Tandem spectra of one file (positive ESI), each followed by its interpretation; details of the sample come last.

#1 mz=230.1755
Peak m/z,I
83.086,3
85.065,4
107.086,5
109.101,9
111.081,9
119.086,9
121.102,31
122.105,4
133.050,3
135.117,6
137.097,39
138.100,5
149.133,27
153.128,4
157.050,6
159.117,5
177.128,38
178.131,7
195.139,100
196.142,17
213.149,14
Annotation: Ion C12H24NO3+, likely [M+NH4]+ of C12H20O3; structure open. Elutes at 4.7 min.

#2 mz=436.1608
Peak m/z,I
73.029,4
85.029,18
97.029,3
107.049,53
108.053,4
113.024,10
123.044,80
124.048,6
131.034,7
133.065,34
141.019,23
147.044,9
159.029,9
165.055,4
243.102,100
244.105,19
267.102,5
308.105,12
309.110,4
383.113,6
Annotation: Ion C21H26NO9+, likely [M+NH4]+ of C21H22O9; structure open. Likely class: Isoflavonoids. Elutes at 3.9 min.
Possible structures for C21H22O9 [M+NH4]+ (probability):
27% Equol 7-O-glucuronide, O=C(O)C1OC(Oc2ccc3c(c2)OCC(c2ccc(O)cc2)C3)C(O)C(O)C1O
9% Equol 4'-O-glucuronide, O=C(O)C1OC(Oc2ccc(C3COc4cc(O)ccc4C3)cc2)C(O)C(O)C1O
64% something else

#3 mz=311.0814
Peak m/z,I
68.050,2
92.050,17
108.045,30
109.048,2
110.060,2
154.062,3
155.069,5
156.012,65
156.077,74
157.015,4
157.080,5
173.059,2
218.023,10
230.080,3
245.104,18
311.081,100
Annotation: [M+H]+ of Sulfadimethoxine (C12H14N4O4S); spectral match. COc1cc(NS(=O)(=O)c2ccc(N)cc2)nc(OC)n1 Alternative with the same formula: Sulfadoxine (COc1ncnc(NS(=O)(=O)c2ccc(N)cc2)c1OC). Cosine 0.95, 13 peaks. Elutes at 4.4 min.

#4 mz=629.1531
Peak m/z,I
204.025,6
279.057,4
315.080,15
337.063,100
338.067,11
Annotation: No confident match or formula. Elutes at 3.5 min.

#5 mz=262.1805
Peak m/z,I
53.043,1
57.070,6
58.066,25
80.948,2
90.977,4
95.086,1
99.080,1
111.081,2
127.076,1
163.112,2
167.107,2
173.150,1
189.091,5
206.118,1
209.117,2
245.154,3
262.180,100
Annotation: Ion formula C16H24NO2+; adduct and structure open. Elutes at 3.9 min.

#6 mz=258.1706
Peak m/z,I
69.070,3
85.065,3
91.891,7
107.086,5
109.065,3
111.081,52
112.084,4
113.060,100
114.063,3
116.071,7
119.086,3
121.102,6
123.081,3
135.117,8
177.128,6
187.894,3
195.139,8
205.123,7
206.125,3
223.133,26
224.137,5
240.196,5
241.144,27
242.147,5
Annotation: Ion C13H24NO4+, likely [M+NH4]+ of C13H20O4; structure open. Elutes at 4.6 min.

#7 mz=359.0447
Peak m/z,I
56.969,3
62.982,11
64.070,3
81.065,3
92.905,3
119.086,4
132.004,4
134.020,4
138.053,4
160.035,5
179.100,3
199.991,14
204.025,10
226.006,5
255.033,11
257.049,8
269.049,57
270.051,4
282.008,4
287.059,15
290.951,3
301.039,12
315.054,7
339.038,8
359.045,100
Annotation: Unassigned. Elutes at 3.7 min.

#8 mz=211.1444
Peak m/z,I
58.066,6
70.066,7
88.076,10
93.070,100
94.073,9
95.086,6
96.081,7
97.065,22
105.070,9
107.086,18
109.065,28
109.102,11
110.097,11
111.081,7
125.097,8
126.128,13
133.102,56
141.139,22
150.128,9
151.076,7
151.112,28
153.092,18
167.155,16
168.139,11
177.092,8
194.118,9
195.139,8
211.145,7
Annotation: Ion formula C11H19N2O2+; adduct and structure open. Elutes at 3.6 min.

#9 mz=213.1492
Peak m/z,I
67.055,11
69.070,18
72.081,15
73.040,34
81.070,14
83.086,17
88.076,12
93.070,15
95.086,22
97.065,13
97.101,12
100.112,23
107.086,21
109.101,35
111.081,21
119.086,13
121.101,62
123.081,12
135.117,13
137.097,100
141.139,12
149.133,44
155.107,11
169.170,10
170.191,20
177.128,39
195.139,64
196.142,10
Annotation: Ion formula C12H21O3+; adduct and structure open. Elutes at 4.7 min.

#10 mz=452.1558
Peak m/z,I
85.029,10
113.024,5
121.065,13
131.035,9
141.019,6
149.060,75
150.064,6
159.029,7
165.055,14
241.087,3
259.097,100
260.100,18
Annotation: Ion C21H26NO10+, likely [M+NH4]+ of C21H22O10; structure open. Elutes at 4.2 min.
Possible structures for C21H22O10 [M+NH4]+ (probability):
16% CC(C(=O)c1ccc(OC2OC(C(=O)O)C(O)C(O)C2O)cc1O)c1ccc(O)cc1
5% O=C(CCc1ccccc1O)c1cc(O)ccc1OC1OC(C(=O)O)C(O)C(O)C1O
4% O=C(CCc1ccccc1O)c1cc(OC2OC(C(=O)O)C(O)C(O)C2O)ccc1O
75% something else

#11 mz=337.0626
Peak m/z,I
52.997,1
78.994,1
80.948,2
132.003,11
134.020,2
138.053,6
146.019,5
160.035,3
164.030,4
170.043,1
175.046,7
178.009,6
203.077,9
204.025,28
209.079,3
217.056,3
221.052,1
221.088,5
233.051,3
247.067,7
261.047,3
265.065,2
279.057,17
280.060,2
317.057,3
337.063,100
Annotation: Unassigned. Elutes at 4.7 min.

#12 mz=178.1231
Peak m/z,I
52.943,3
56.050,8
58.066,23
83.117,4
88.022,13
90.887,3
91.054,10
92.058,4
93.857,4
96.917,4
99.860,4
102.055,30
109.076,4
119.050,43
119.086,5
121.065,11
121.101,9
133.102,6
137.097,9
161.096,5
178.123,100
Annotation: Ion formula C11H16NO+; adduct and structure open. Elutes at 4.5 min.
Possible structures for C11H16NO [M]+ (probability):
8% (2-formylphenyl)methyl-trimethylazanium, C[N+](C)(C)Cc1ccccc1C=O
5% [(E)-2-(4-hydroxyphenyl)ethenyl]-trimethylazanium, C[N+](C)(C)C=Cc1ccc(O)cc1
87% something else

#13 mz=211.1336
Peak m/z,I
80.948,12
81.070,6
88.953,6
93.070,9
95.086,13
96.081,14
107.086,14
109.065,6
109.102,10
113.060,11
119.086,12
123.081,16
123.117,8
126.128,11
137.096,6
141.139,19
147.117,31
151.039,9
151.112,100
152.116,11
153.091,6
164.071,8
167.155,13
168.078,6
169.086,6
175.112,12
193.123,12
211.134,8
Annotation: Ion formula C12H19O3+; adduct and structure open. Elutes at 3.8 min.
Possible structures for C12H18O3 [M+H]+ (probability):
7% Jasmonic acid, CCC=CCC1C(=O)CCC1CC(=O)O
4% (5,5-dimethyl-2-oxo-7-bicyclo[4.2.0]octanyl) acetate, CC(=O)OC1CC2C(=O)CCC(C)(C)C12
89% something else

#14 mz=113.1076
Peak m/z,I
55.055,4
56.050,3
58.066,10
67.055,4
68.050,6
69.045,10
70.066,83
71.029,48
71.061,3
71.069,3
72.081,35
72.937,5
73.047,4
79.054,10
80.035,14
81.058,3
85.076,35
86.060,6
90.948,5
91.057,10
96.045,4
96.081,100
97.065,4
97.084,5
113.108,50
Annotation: Ion formula C6H13N2+; adduct and structure open. Elutes at 3.9 min.

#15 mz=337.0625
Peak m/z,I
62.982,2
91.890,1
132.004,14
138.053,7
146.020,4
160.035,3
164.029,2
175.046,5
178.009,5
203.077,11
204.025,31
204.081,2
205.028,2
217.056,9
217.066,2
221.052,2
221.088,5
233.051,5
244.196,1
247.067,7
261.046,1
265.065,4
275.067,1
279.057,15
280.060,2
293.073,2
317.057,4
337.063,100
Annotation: Not annotated. Elutes at 4.0 min.

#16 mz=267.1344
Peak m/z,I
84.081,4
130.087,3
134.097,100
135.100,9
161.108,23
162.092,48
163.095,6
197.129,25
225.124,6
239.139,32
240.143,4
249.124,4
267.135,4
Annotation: Ion C13H19N2O4+, likely [M+H]+ of C13H18N2O4; structure open. Elutes at 3.8 min.
Possible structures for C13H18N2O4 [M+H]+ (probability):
19% CC(=O)NC(CCCCn1cccc1C=O)C(=O)O (in silico)
81% something else

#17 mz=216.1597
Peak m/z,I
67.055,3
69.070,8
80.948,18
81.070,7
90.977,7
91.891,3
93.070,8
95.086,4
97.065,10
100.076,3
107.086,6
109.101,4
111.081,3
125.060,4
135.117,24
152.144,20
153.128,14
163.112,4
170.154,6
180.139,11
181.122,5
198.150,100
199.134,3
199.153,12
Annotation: Ion C11H22NO3+, likely [M+H]+ of C11H21NO3; structure open. Elutes at 4.2 min.
Possible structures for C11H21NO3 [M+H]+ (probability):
19% 11-amino-11-oxoundecanoic acid, NC(=O)CCCCCCCCCC(=O)O (in silico)
3% 11-amino-2-oxoundecanoic acid, NCCCCCCCCCC(=O)C(=O)O
78% something else

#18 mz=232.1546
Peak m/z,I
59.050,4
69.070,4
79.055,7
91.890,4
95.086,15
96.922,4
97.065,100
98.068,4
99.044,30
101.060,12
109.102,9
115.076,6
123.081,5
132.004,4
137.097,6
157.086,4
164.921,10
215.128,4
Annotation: Ion C11H22NO4+, likely [M+NH4]+ of C11H18O4; structure open. Elutes at 4.3 min.

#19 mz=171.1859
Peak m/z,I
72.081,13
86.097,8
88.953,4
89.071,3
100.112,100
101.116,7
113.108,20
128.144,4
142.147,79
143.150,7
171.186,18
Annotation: Ion C10H23N2+, likely [M+H]+ of C10H22N2; structure open. Elutes at 4.5 min.
Possible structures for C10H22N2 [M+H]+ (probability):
15% N,N,N',N'-tetraethylethene-1,2-diamine, CCN(C=CN(CC)CC)CC
85% something else

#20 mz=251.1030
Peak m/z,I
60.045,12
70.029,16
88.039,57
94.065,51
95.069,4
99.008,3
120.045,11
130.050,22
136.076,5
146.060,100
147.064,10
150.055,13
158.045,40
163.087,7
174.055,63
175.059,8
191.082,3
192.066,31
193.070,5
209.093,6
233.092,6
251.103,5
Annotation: C12H14N2O4, [M+H]+, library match (level 2). SMILES CC(=O)NC(CC(=O)c1ccccc1N)C(=O)O Isomers are not excluded. Elutes at 3.5 min.

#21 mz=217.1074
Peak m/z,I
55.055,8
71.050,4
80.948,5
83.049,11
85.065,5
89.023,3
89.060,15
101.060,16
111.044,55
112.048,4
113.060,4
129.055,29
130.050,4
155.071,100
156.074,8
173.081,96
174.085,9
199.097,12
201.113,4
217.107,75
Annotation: Ion formula C10H17O5+; adduct and structure open. Elutes at 3.8 min.

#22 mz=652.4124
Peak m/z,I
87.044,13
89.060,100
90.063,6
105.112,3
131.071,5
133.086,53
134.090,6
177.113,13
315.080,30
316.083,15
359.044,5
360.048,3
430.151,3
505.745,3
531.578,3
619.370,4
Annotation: Ion formula C28H62NO15+; adduct and structure open. Elutes at 3.6 min.

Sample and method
Sample origin: Rattus norvegicus
Acquired on: Q Exactive
Sex: male
Time: baseline
Title: Nicotine Feeding Response Metabolomics
